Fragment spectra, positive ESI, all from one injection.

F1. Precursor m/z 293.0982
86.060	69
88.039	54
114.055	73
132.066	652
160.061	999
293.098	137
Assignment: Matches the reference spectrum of EDTA. Formula C10H16N2O8, ion [M+H]+, structure N(CCN(CC(=O)O)CC(=O)O)(CC(=O)O)CC(=O)O. Elutes at 20 s.

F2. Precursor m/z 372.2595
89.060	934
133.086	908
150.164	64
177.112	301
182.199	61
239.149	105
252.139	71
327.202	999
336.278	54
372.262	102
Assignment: Main product ions: 327.202 C14H31O8+, 89.060 C4H9O2+. C16H38NO8+; most likely C16H34O8 as [M+NH4]+. No structure assigned. Likely class: Organooxygen compounds. Estimated probability 0.94. Elutes at 131 s.
Structure candidates for C16H34O8 [M+NH4]+, most likely first: CCOCCOCCOCCOCCOCCOCCOCCO: 20% | something else: 80%

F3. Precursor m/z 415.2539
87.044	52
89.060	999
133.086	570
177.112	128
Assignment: Assigned ions: 177.112 C8H17O4+, 133.086 C6H13O3+, 89.060 C4H9O2+, 87.044 C4H7O2+. Nonaethylene glycol, OCCOCCOCCOCCOCCOCCOCCOCCOCCO; C18H38O10, [M+H]+. No standard was run. Likely class: Organooxygen compounds. Estimated probability 0.92. Elutes at 145 s.
Structure candidates for C18H38O10 [M+H]+, most likely first: Nonaethylene glycol, OCCOCCOCCOCCOCCOCCOCCOCCOCCO: 92% | something else: 8%

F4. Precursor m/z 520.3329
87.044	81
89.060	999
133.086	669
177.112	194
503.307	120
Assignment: Fragment formulas: 177.112 C8H17O4+, 133.086 C6H13O3+, 89.060 C4H9O2+. [M+NH4]+, C22H46O12, OCCOCCOCCOCCOCCOCCOCCOCCOCCOCCOCCO, undecaethylene glycol [level 2]. (Organooxygen compounds). Elutes at 153 s.

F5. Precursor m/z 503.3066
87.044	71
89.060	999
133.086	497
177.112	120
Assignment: Fragment formulas: 177.112 C8H17O4+, 133.086 C6H13O3+, 89.060 C4H9O2+, 87.044 C4H7O2+. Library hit: undecaethylene glycol; C22H46O12; [M+H]+; OCCOCCOCCOCCOCCOCCOCCOCCOCCOCCOCCO. Elutes at 154 s.

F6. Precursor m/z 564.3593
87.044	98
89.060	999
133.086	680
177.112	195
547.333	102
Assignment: Peaks explained: 547.333 C24H51O13+, 177.112 C8H17O4+, 133.086 C6H13O3+, 89.060 C4H9O2+. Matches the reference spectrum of dodecaethylene glycol. Formula C24H50O13, ion [M+NH4]+, structure OCCOCCOCCOCCOCCOCCOCCOCCOCCOCCOCCOCCO. Elutes at 156 s.

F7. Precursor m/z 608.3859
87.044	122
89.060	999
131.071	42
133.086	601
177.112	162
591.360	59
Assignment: Assigned ions: 177.112 C8H17O4+, 133.086 C6H13O3+, 89.060 C4H9O2+, 87.044 C4H7O2+. Tentative: HO-PEG13-OH (C26H54O14, [M+NH4]+), OCCOCCOCCOCCOCCOCCOCCOCCOCCOCCOCCOCCOCCO, or a close isomer. Elutes at 159 s.

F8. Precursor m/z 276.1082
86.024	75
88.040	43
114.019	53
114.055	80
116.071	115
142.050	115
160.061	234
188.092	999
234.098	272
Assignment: Main product ions: 234.098 C9H16NO6+, 188.092 C8H14NO4+, 160.061 C6H10NO4+. C11H18NO7+; most likely C11H17NO7 as [M+H]+. No structure assigned. Likely class: Carboxylic acids and derivatives. Estimated probability 0.98. Elutes at 159 s.
Structure candidates for C11H17NO7 [M+H]+, most likely first: 3-acetamido-4-ethoxy-3-ethoxycarbonyl-4-oxobutanoic acid, CCOC(=O)C(CC(=O)O)(NC(C)=O)C(=O)OCC: 44% | CCOC(=O)CC(NC(C)=O)(C(=O)O)C(=O)OCC (in silico): 3% | something else: 53%

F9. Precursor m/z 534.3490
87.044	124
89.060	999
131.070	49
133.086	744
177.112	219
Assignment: Main product ions: 177.112 C8H17O4+, 133.086 C6H13O3+, 89.060 C4H9O2+. C23H52NO12+; most likely C23H48O12 as [M+NH4]+. No structure assigned. Likely class: Organooxygen compounds. Estimated probability 0.99. Elutes at 161 s.
Structure candidates for C23H48O12 [M+NH4]+, most likely first: CC(O)COCCOCCOCCOCCOCCOCCOCCOCCOCCOCCO: 30% | COCCOCCOCCOCCOCCOCCOCCOCCOCCOCCOCCO: 28% | OCCCOCCOCCOCCOCCOCCOCCOCCOCCOCCOCCO: 12% | CC(CO)OCCOCCOCCOCCOCCOCCOCCOCCOCCOCCO (in silico): 3% | something else: 27%

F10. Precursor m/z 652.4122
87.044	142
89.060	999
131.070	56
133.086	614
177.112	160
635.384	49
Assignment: Fragments: 177.112 C8H17O4+, 133.086 C6H13O3+, 131.070 C6H11O3+, 89.060 C4H9O2+, 87.044 C4H7O2+. Formula C28H58O15, ion [M+NH4]+. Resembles HO-PEG14-OH (OCCOCCOCCOCCOCCOCCOCCOCCOCCOCCOCCOCCOCCOCCO) but not peak for peak; possibly an isomer. Elutes at 162 s.

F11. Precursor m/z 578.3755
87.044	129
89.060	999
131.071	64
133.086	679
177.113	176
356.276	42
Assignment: Fragments: 177.113 C8H17O4+, 133.086 C6H13O3+, 89.060 C4H9O2+. C25H56NO13+; most likely C25H52O13 as [M+NH4]+. No structure assigned. Estimated probability 0.95. Elutes at 164 s.
Structure candidates for C25H52O13 [M+NH4]+, most likely first: COCCOCCOCCOCCOCCOCCOCCOCCOCCOCCOCCOCCO: 19% | CC(O)COCCOCCOCCOCCOCCOCCOCCOCCOCCOCCOCCO: 11% | something else: 70%

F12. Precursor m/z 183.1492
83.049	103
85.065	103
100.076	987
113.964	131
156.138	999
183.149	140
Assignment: Fragment formulas: 156.138 C9H18NO+, 100.076 C5H10NO+, 85.065 C5H9O+, 83.049 C5H7O+. C10H19N2O+; most likely C10H18N2O as [M+H]+. No structure assigned. Estimated probability 0.95. Elutes at 182 s.

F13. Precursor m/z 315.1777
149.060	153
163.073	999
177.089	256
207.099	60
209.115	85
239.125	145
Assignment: Ion formula C12H23N6O4+; adduct and structure open. Another ion of the same compound would help confirm this. Estimated probability 0.94. Elutes at 185 s.

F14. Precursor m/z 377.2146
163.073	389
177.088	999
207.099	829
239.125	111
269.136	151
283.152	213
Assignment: Assigned ions: 207.099 C8H11N6O+, 177.088 C7H9N6+, 163.073 C6H7N6+. [M+H]+ of C14H28N6O6; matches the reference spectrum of COCN(CO)c1nc(N(COC)COC)nc(N(COC)COC)n1. Elutes at 187 s.

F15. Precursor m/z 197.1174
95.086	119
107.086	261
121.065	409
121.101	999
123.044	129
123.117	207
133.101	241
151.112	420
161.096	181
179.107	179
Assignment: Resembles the [M+H-H2O]+ spectrum of Sebacic acid (O=C(O)CCCCCCCCC(=O)O, m/z 185.1172); the precursor differs by +C. (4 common, 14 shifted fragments) Ion formula C11H17O3+. The formula is firmer than the structure. Elutes at 187 s.

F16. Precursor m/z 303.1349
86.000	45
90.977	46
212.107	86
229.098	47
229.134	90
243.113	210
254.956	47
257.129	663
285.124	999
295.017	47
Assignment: Assigned ions: 285.124 C16H17N2O3+, 257.129 C15H17N2O2+. C16H19N2O4+; most likely C16H18N2O4 as [M+H]+. No structure assigned. Estimated probability 0.96. Elutes at 188 s.
Structure candidates for C16H18N2O4 [M+H]+, most likely first: C=CC1=C(C)C(=CC2=C(C)C(CCC(=O)O)C(=O)N2)NC1=O: 38% | C=CC1=C(C)C(=O)NC1=CC1=C(C)C(CCC(=O)O)C(=O)N1: 35% | something else: 27%

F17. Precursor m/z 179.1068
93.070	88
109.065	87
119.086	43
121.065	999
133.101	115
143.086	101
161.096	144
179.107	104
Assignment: Peaks explained: 161.096 C11H13O+, 121.065 C8H9O+. Ion formula C11H15O2+; adduct and structure open. Estimated probability 1.00. Possibly an in-source product of F15. Elutes at 188 s.

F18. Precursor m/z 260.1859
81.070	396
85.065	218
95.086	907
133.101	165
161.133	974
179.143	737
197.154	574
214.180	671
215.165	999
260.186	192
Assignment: Fragments: 215.165 C12H23O3+, 161.133 C12H17+. Ion formula C13H26NO4+; adduct and structure open. Estimated probability 0.99. Elutes at 189 s.

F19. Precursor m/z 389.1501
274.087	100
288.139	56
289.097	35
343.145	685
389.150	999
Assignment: Main product ions: 343.145 C22H19N2O2+, 289.097 C18H13N2O2+, 288.139 C20H18NO+, 274.087 C18H12NO2+. Ion formula probably C23H21N2O4+. Estimated probability 0.79. Elutes at 200 s.

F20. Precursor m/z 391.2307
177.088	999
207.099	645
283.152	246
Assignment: Peaks explained: 207.099 C8H11N6O+, 177.088 C7H9N6+. Hexa(methoxymethyl)melamine, C15H30N6O6, [M+H]+, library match (level 2). SMILES COCN(COC)c1nc(N(COC)COC)nc(N(COC)COC)n1. Elutes at 208 s.

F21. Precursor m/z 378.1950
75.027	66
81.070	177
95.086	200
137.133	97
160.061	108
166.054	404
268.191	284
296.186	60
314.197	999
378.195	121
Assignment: Fragment formulas: 314.197 C16H28NO5+, 268.191 C15H26NO3+, 166.054 C5H12NO3S+, 160.061 C6H10NO4+, 95.086 C7H11+, 81.070 C6H9+. C17H32NO6S+; most likely C17H31NO6S as [M+H]+. No structure assigned. Likely class: Carboxylic acids and derivatives. Estimated probability 0.92. Elutes at 211 s.

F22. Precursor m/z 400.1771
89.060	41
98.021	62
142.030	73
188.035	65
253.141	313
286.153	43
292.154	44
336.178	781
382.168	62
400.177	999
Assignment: Fragments: 336.178 C16H27NNaO5+, 253.141 C12H22NaO4+, 142.030 C4H9NNaOS+. C17H31NNaO6S+; most likely C17H31NO6S as [M+Na]+. No structure assigned. Estimated probability 0.98. Elutes at 211 s.

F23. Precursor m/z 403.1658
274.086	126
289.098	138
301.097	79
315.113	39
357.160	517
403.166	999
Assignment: Fragments: 357.160 C23H21N2O2+, 301.097 C19H13N2O2+, 289.098 C18H13N2O2+, 274.086 C18H12NO2+. Ion formula probably C24H23N2O4+. Estimated probability 0.66. Elutes at 212 s.

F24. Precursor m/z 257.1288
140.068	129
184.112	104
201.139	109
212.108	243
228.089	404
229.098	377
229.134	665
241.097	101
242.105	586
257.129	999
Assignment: Fragments: 229.134 C14H17N2O+, 229.098 C13H13N2O2+, 212.108 C14H14NO+, 201.139 C13H17N2+. Ion formula C15H17N2O2+; adduct and structure open. Estimated probability 1.00. Elutes at 215 s.

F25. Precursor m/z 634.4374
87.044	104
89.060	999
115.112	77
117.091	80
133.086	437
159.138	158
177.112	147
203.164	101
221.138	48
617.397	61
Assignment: Fragment formulas: 159.138 C9H19O2+, 133.086 C6H13O3+, 89.060 C4H9O2+. C29H64NO13+; most likely C29H60O13 as [M+NH4]+. No structure assigned. Likely class: Organooxygen compounds. Estimated probability 0.96. Elutes at 218 s.
Structure candidates for C29H60O13 [M+NH4]+, most likely first: CCC(C)COCCOCCOCCOCCOCCOCCOCCOCCOCCOCCOCCOCCO: 24% | CCCCCOCCOCCOCCOCCOCCOCCOCCOCCOCCOCCOCCOCCO: 22% | CC(C)CCOCCOCCOCCOCCOCCOCCOCCOCCOCCOCCOCCOCCO (in silico): 3% | something else: 51%

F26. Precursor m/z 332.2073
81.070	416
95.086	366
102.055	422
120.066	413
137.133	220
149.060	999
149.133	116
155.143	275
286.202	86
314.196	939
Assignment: Assigned ions: 314.196 C16H28NO5+, 149.060 C9H9O2+, 102.055 C4H8NO2+, 81.070 C6H9+. C16H30NO6+; most likely C16H29NO6 as [M+H]+. No structure assigned. Likely class: Carboxylic acids and derivatives. Estimated probability 0.94. Elutes at 221 s.

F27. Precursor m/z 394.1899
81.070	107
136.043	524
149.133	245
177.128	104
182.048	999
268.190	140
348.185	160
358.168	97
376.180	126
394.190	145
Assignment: Peaks explained: 348.185 C16H30NO5S+, 182.048 C5H12NO4S+, 149.133 C11H17+, 136.043 C4H10NO2S+. C17H32NO7S+; most likely C17H31NO7S as [M+H]+. No structure assigned. Likely class: Carboxylic acids and derivatives. Estimated probability 0.95. Elutes at 225 s.

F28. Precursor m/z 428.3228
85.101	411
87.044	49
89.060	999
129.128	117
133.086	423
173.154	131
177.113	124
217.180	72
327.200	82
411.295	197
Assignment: C20H46NO8+; most likely C20H42O8 as [M+NH4]+. No structure assigned. Likely class: Organooxygen compounds. Estimated probability 0.99. Elutes at 228 s.
Structure candidates for C20H42O8 [M+NH4]+, most likely first: CCCCCCOCCOCCOCCOCCOCCOCCOCCO: 47% | CCC(C)CCOCCOCCOCCOCCOCCOCCOCCO: 12% | something else: 41%

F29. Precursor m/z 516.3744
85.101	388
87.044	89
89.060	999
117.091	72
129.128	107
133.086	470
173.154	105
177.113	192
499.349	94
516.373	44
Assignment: Main product ions: 177.113 C8H17O4+, 133.086 C6H13O3+, 89.060 C4H9O2+, 85.101 C6H13+. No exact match. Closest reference: Polidocanol, CCCCCCCCCCCCOCCOCCOCCOCCOCCOCCOCCOCCOCCO ([M+NH4]+ 600.4681), shifted by -84.0939 (-C6H12). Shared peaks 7, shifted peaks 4. Formula C24H50O10, [M+NH4]+. The scaffold is a hypothesis. Elutes at 230 s.

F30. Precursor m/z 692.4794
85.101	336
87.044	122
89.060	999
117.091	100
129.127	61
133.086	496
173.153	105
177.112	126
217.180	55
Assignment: Fragment formulas: 177.112 C8H17O4+, 173.153 C10H21O2+, 133.086 C6H13O3+, 89.060 C4H9O2+, 87.044 C4H7O2+, 85.101 C6H13+. C32H70NO14+; most likely C32H66O14 as [M+NH4]+. No structure assigned. Estimated probability 0.94. Elutes at 233 s.
Structure candidates for C32H66O14 [M+NH4]+, most likely first: CCCCCCOCCOCCOCCOCCOCCOCCOCCOCCOCCOCCOCCOCCOCCO (in silico): 16% | something else: 84%

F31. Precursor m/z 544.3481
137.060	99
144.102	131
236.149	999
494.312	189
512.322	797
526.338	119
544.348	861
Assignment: Ion formula probably C28H50NO9+. Another ion of the same compound would help confirm this. Estimated probability 0.67. Elutes at 233 s.

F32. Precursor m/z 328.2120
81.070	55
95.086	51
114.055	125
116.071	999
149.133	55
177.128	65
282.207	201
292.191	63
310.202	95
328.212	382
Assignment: Fragments: 282.207 C16H28NO3+, 116.071 C5H10NO2+. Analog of 3-hydroxyundecanoyl proline (CCCCCCCCC(O)CC(=O)N1CCCC1C(=O)O); mass difference +27.9949, +CO. (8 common, 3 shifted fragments) That gives C17H29NO5 ([M+H]+). Treat the relationship as a lead only. Elutes at 236 s.

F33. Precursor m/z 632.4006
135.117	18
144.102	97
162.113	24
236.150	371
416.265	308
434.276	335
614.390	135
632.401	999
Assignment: Fragments: 434.276 C21H40NO8+, 416.265 C21H38NO7+, 236.150 C10H22NO5+. Best formula C32H57NO11 as [M+H]+; not identified further. Elutes at 236 s.

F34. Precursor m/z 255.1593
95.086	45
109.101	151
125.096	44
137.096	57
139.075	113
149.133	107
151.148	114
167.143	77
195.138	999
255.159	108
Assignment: Assigned ions: 195.138 C12H19O2+, 109.101 C8H13+. Ion formula C14H23O4+; adduct and structure open. Estimated probability 0.99. Elutes at 238 s.

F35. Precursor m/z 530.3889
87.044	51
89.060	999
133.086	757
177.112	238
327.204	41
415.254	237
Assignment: Main product ions: 133.086 C6H13O3+, 89.060 C4H9O2+. C25H56NO10+; most likely C25H52O10 as [M+NH4]+. No structure assigned. Likely class: Glycerolipids. Estimated probability 0.98. Elutes at 242 s.
Structure candidates for C25H52O10 [M+NH4]+, most likely first: CCCCCCCCOCC(O)COCCOCCOCCOCCOCCOCCOCCO (in silico): 6% | CCCCC(CC)COCC(O)COCCOCCOCCOCCOCCOCCOCCO (in silico): 4% | something else: 90%

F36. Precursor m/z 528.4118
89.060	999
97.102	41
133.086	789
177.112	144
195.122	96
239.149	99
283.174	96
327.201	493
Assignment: Fragment formulas: 327.201 C14H31O8+, 239.149 C10H23O6+, 195.122 C8H19O5+, 177.112 C8H17O4+, 133.086 C6H13O3+, 89.060 C4H9O2+. C26H58NO9+; most likely C26H54O9 as [M+NH4]+. No structure assigned. Estimated probability 0.96. Elutes at 245 s.
Structure candidates for C26H54O9 [M+NH4]+, most likely first: CCCCCCCCCCC(O)COCCOCCOCCOCCOCCOCCOCCO: 15% | OCCCCCCCCCCCCOCCOCCOCCOCCOCCOCCOCCO (in silico): 5% | CCCCCCCCCCCC(O)OCCOCCOCCOCCOCCOCCOCCO (in silico): 3% | something else: 77%

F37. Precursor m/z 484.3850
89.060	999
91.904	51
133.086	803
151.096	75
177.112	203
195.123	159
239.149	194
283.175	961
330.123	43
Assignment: Peaks explained: 283.175 C12H27O7+, 133.086 C6H13O3+, 89.060 C4H9O2+. C24H54NO8+; most likely C24H50O8 as [M+NH4]+. No structure assigned. Estimated probability 0.95. Elutes at 245 s.
Structure candidates for C24H50O8 [M+NH4]+, most likely first: OCCCCCCCCCCCCOCCOCCOCCOCCOCCOCCO: 26% | CCCCCCCCCCC(O)COCCOCCOCCOCCOCCOCCO: 6% | something else: 68%

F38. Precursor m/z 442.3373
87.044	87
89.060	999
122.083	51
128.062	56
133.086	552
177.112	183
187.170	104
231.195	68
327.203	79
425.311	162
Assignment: Peaks explained: 425.311 C21H45O8+, 177.112 C8H17O4+, 133.086 C6H13O3+, 89.060 C4H9O2+. C21H48NO8+; most likely C21H44O8 as [M+NH4]+. No structure assigned. Likely class: Organooxygen compounds. Estimated probability 0.99. Elutes at 247 s.
Structure candidates for C21H44O8 [M+NH4]+, most likely first: CCCCCCCOCCOCCOCCOCCOCCOCCOCCO: 48% | CCC(C)CCCOCCOCCOCCOCCOCCOCCOCCO: 6% | something else: 46%

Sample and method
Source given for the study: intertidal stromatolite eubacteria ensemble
MS platform: Q Exactive
Preparation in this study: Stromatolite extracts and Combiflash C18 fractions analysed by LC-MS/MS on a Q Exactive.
Setting: intertidal pool
Title: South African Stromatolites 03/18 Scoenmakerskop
